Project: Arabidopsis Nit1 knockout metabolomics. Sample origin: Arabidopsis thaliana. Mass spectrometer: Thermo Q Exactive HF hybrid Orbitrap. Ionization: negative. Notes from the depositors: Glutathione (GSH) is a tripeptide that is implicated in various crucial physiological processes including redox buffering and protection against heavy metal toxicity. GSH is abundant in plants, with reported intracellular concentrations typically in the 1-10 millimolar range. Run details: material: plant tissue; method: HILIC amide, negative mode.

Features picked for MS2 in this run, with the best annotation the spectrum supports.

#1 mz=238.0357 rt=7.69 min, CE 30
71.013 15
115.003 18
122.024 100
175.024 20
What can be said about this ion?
Ion C10H8NO6-, likely [M-H]- of C10H9NO6; structure open. Estimated probability 0.99.
Peak formulas, by exact mass: 71.013 = C3H3O2- loss of C7H5NO4; 115.003 = C4H3O4- loss of C6H5NO2; 122.024 = C6H4NO2- loss of C4H4O4

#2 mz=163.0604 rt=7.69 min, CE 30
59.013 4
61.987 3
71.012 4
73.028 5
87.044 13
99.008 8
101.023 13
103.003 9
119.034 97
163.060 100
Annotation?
Ion formula probably C6H11O5-. Estimated probability 0.83.
Peak formulas, by exact mass: 59.013 = C2H3O2- loss of C4H8O3; 73.028 = C3H5O2- loss of C3H6O3; 87.044 = C4H7O2- loss of C2H4O3; 99.008 = C4H3O3- loss of C2H8O2; 101.023 = C4H5O3- loss of C2H6O2; 103.003 = C3H3O4- loss of C3H8O; 119.034 = C4H7O4- loss of C2H4O; 163.060 = C6H11O5- precursor

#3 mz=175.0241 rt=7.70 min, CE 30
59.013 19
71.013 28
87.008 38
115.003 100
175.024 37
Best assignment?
[M-H]-, C6H8O6, C1(O)=C(O)C(=O)OC1C(O)CO, Ascorbic acid [level 2] Ambiguous: OCC(O)c1oc(O)c(O)c1O fits too. Compound class: Dihydrofurans. May be an in-source fragment of 1.
Peak formulas, by exact mass: 59.013 = C2H3O2- loss of C4H4O4; 71.013 = C3H3O2- loss of C3H4O4; 87.008 = C3H3O3- loss of C3H4O3; 115.003 = C4H3O4- loss of C2H4O2; 175.024 = C6H7O6- precursor

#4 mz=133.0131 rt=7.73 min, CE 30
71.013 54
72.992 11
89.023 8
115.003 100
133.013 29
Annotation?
Composition C4H5O5-; not identified further. Estimated probability 0.92.
Peak formulas, by exact mass: 71.013 = C3H3O2- loss of CH2O3; 72.992 = C2HO3- loss of C2H4O2; 89.023 = C3H5O3- loss of CO2; 115.003 = C4H3O4- loss of H2O; 133.013 = C4H5O5- precursor

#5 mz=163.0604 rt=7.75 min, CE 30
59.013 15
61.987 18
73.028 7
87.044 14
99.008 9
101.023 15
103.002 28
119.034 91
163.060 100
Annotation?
Ion formula probably C6H11O5-. Estimated probability 0.83.
Peak formulas, by exact mass: 59.013 = C2H3O2- loss of C4H8O3; 73.028 = C3H5O2- loss of C3H6O3; 87.044 = C4H7O2- loss of C2H4O3; 99.008 = C4H3O3- loss of C2H8O2; 101.023 = C4H5O3- loss of C2H6O2; 103.002 = C3H3O4- loss of C3H8O; 119.034 = C4H7O4- loss of C2H4O; 163.060 = C6H11O5- precursor

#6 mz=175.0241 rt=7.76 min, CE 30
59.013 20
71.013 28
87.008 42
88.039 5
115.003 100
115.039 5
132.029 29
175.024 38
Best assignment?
Ascorbic acid, C6H8O6, [M-H]-, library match (level 2). SMILES O=C1OC(C(O)CO)C(O)=C1O The isomer OCC(O)c1oc(O)c(O)c1O fits about as well. Compound class: Organoheterocyclic compounds / Dihydrofurans. Possibly an in-source product of 1.
Peak formulas, by exact mass: 59.013 = C2H3O2- loss of C4H4O4; 71.013 = C3H3O2- loss of C3H4O4; 87.008 = C3H3O3- loss of C3H4O3; 115.003 = C4H3O4- loss of C2H4O2; 175.024 = C6H7O6- precursor

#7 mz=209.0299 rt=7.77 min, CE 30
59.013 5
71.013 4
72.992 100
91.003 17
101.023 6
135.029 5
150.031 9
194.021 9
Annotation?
Composition C6H9O8-; not identified further. Estimated probability 0.94.
Peak formulas, by exact mass: 59.013 = C2H3O2- loss of C4H6O6; 71.013 = C3H3O2- loss of C3H6O6; 72.992 = C2HO3- loss of C4H8O5; 91.003 = C2H3O4- loss of C4H6O4; 101.023 = C4H5O3- loss of C2H4O5; 135.029 = C4H7O5- loss of C2H2O3

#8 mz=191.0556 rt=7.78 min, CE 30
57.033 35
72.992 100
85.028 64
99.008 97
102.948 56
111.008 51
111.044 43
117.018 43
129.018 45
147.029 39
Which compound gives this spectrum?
Composition C7H11O6-; not identified further. Estimated probability 1.00.
Peak formulas, by exact mass: 57.033 = C3H5O- loss of C4H6O5; 72.992 = C2HO3- loss of C5H10O3; 85.028 = C4H5O2- loss of C3H6O4; 99.008 = C4H3O3- loss of C3H8O3; 111.008 = C5H3O3- loss of C2H8O3; 111.044 = C6H7O2- loss of CH4O4; 117.018 = C4H5O4- loss of C3H6O2; 129.018 = C5H5O4- loss of C2H6O2; 147.029 = C5H7O5- loss of C2H4O
